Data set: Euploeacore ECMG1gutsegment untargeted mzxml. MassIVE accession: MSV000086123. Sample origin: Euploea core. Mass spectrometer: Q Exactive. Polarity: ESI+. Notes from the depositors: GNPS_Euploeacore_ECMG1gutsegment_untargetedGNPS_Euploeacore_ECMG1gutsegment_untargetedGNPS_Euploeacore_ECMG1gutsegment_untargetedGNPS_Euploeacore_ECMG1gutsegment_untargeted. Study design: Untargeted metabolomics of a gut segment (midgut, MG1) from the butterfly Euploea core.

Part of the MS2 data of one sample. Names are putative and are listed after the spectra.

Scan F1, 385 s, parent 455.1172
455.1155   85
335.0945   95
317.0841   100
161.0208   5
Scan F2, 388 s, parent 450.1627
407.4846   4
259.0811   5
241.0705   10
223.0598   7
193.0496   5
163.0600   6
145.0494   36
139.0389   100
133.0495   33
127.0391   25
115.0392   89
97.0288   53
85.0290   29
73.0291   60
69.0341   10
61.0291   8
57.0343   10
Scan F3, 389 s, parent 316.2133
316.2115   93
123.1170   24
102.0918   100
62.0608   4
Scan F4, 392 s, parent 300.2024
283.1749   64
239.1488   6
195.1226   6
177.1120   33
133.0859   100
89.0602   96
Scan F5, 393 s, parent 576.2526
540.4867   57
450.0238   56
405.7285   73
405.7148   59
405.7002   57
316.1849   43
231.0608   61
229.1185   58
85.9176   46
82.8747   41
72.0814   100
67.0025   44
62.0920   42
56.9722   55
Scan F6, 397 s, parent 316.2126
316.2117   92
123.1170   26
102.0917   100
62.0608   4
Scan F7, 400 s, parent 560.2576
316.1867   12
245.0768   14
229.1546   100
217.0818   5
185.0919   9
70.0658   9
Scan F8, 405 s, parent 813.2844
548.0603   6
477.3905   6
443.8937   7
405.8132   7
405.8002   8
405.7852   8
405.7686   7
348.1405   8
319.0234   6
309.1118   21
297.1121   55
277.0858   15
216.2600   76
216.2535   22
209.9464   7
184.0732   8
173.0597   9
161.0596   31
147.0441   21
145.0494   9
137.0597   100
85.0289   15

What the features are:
F1 (455.1172): C18H24NaO12+; most likely C18H24O12 as [M+Na]+. No structure assigned. Class: Organooxygen compounds.
Assigned peaks: 161.0208 C7H6NaO3+; 317.0841 C11H18NaO9+; 335.0945 C11H20NaO10+; 455.1155 C18H24NaO12+ precursor
Structure candidates for C18H24O12 [M+Na]+, most likely first: O=C(OC1OC(COC2OCC(O)C(O)C2O)C(O)C(O)C1O)c1ccccc1O (in silico): 14%; O=C(O)c1ccccc1OC1OC(COC2OCC(O)C(O)C2O)C(O)C(O)C1O (in silico): 6%; other: 80%
F2 (450.1627): C18H28NO12+; most likely C18H24O12 as [M+NH4]+. No structure assigned. Class: Organooxygen compounds.
Assigned peaks: 57.0343 C3H5O+; 61.0291 C2H5O2+; 69.0341 C4H5O+; 73.0291 C3H5O2+; 85.0290 C4H5O2+; 97.0288 C5H5O2+; 115.0392 C5H7O3+; 127.0391 C6H7O3+; 133.0495 C5H9O4+; 139.0389 C7H7O3+; 145.0494 C6H9O4+; 163.0600 C6H11O5+; 193.0496 C10H9O4+; 223.0598 C11H11O5+; 241.0705 C11H13O6+; 259.0811 C11H15O7+
Structure candidates for C18H24O12 [M+NH4]+, most likely first: O=C(O)c1ccccc1OC1OC(COC2OCC(O)C(O)C2O)C(O)C(O)C1O (in silico): 5%; O=C(O)c1ccc(OC2OC(COC3OCC(O)C(O)C3O)C(O)C(O)C2O)cc1 (in silico): 4%; O=C(OC1OC(COC2OCC(O)C(O)C2O)C(O)C(O)C1O)c1ccc(O)cc1 (in silico): 3%; O=C(OC1OC(COC2OCC(O)C(O)C2O)C(O)C(O)C1O)c1ccccc1O (in silico): 3%; other: 85%
F3 (316.2133): C16H30NO5+; most likely C16H29NO5 as [M+H]+. No structure assigned. Class: Fatty Acyls.
Assigned peaks: 62.0608 C2H8NO+; 102.0918 C5H12NO+; 123.1170 C9H15+; 316.2115 C16H30NO5+ precursor
Structure candidates for C16H29NO5 [M+H]+, most likely first: COC(=O)CCC(=O)OCCN1C(C)(C)CC(O)CC1(C)C: 11%; CC1(C)CC(OC(=O)CCCC(=O)O)CC(C)(C)N1CCO (in silico): 3%; COC(=O)CCC(=O)OC1CC(C)(C)N(CCO)C(C)(C)C1 (in silico): 3%; other: 83%
F4 (300.2024): Best structure, with high confidence: Hexaethylene glycol, OCCOCCOCCOCCOCCOCCO (C12H26O7, [M+NH4]+). Class: Organooxygen compounds.
Assigned peaks: 89.0602 C4H9O2+ (piece *CCOCCO); 133.0859 C6H13O3+ (piece *CCOCCOCCO); 195.1226 C8H19O5+ (piece *OCCOCCOCCOCCO); 239.1488 C10H23O6+ (piece *OCCOCCOCCOCCOCCO); 283.1749 C12H27O7+ (loss of NH3)
Structure candidates for C12H26O7 [M+NH4]+, most likely first: Hexaethylene glycol, OCCOCCOCCOCCOCCOCCO: 95%; other: 5%
F5 (576.2526): Unassigned.
F6 (316.2126): C16H30NO5+; most likely C16H29NO5 as [M+H]+. No structure assigned. Class: Fatty Acyls.
Assigned peaks: 62.0608 C2H8NO+; 102.0917 C5H12NO+; 123.1170 C9H15+; 316.2117 C16H30NO5+ precursor
Structure candidates for C16H29NO5 [M+H]+, most likely first: COC(=O)CCC(=O)OCCN1C(C)(C)CC(O)CC1(C)C: 11%; CC1(C)CC(OC(=O)CCCC(=O)O)CC(C)(C)N1CCO (in silico): 3%; COC(=O)CCC(=O)OC1CC(C)(C)N(CCO)C(C)(C)C1 (in silico): 3%; other: 83%
F7 (560.2576): Unknown.
F8 (813.2844): Unknown.
